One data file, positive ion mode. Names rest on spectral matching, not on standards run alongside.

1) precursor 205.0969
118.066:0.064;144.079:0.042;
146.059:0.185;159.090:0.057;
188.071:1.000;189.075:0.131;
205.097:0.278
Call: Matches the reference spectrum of Tryptophan. Formula C11H12N2O2, ion [M+H]+, structure NC(Cc1c[nH]c2ccccc12)C(=O)O. The spectrum does not separate it from O=C(O)CNCc1c[nH]c2ccccc12. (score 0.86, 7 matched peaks). tR 77 s.
Peak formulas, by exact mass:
- 118.066 C8H8N+ (loss of C3H5NO2)
- 144.079 C10H10N+ (loss of CH3NO2)
- 146.059 C9H8NO+ (loss of C2H5NO)
- 188.071 C11H10NO2+ (loss of NH3)
- 205.097 precursor

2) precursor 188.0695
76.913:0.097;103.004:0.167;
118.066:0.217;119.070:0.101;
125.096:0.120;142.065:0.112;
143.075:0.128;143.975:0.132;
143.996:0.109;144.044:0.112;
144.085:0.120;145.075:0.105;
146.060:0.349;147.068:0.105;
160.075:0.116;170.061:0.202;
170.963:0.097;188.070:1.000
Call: Ion formula C11H10NO2+; adduct and structure open. tR 77 s.
Peak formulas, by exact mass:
- 118.066 C8H8N+ (loss of C3H2O2)
- 142.065 C10H8N+ (loss of CH2O2)
- 144.044 C9H6NO+ (loss of C2H4O)
- 146.060 C9H8NO+ (loss of C2H2O)
- 160.075 C10H10NO+ (loss of CO)
- 170.061 C11H8NO+ (loss of H2O)
- 188.070 precursor

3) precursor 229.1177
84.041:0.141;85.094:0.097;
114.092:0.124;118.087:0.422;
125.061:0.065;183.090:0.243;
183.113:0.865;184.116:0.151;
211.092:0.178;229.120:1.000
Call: Ion formula C10H17N2O4+; adduct and structure open. Likely class: Carboxylic acids and derivatives. tR 86 s.
Peak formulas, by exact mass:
- 114.092 C6H12NO+ (loss of C4H5NO3)
- 118.087 C5H12NO2+ (loss of C5H5NO2)
- 125.061 C7H9O2+ (loss of C3H8N2O2)
- 183.113 C9H15N2O2+ (loss of CH2O2)
- 229.120 precursor

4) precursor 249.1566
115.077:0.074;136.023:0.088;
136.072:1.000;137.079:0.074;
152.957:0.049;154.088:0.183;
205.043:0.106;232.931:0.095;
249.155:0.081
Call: Ion formula C12H22N2NaO2+; adduct and structure open. tR 86 s.
Peak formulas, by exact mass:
- 115.077 C6H11O2+ (loss of C6H11N2Na)
- 136.072 C6H11NNaO+ (loss of C6H11NO)
- 154.088 C8H12NO2+ (loss of C4H10NNa)
- 249.155 precursor

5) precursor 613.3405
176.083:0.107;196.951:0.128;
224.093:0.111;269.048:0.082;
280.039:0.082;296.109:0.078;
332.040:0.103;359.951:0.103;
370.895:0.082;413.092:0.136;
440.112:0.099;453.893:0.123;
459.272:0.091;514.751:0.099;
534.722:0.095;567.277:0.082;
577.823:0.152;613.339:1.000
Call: Not annotated. tR 177 s.

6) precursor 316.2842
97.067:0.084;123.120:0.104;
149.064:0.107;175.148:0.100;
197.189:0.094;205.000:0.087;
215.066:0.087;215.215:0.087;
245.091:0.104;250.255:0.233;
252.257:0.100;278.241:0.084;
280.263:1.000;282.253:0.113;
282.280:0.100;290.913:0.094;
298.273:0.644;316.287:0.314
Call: Ion formula C18H38NO3+; adduct and structure open. tR 291 s.
Peak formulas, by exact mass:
- 197.189 C13H25O+ (loss of C5H13NO2)
- 250.255 C17H32N+ (loss of CH6O3)
- 280.263 C18H34NO+ (loss of 2 H2O)
- 298.273 C18H36NO2+ (loss of H2O)
- 316.287 precursor

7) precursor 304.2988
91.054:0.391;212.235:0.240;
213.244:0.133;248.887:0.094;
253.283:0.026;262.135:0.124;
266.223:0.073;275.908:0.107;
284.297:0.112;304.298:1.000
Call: Ion formula C21H38N+; adduct and structure open. Likely class: Benzene and substituted derivatives. tR 343 s.
Peak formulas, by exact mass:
- 91.054 C7H7+
- 212.235 C14H30N+ (loss of C7H8)
- 304.298 precursor

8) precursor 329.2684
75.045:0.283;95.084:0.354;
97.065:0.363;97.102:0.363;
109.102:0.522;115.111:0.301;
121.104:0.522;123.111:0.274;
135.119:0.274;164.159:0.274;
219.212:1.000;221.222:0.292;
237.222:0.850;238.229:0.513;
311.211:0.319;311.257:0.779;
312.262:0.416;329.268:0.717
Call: Ion formula C19H37O4+; adduct and structure open. tR 407 s.
Peak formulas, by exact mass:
- 75.045 C3H7O2+
- 97.065 C6H9O+
- 97.102 C7H13+
- 109.102 C8H13+
- 115.111 C7H15O+
- 135.119 C10H15+ (loss of C9H22O4)
- 219.212 C16H27+ (loss of C3H10O4)
- 237.222 C16H29O+ (loss of C3H8O3)
- 311.257 C19H35O3+ (loss of H2O)
- 329.268 precursor

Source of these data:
Organism: Homo sapiens
Mass spectrometer: maXis
Time: Week 7
Material: skin swab, lower back
Clinical group: healthy
Method: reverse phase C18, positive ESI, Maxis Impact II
Title: Lululemon clothes study
Tags: clothes, beauty
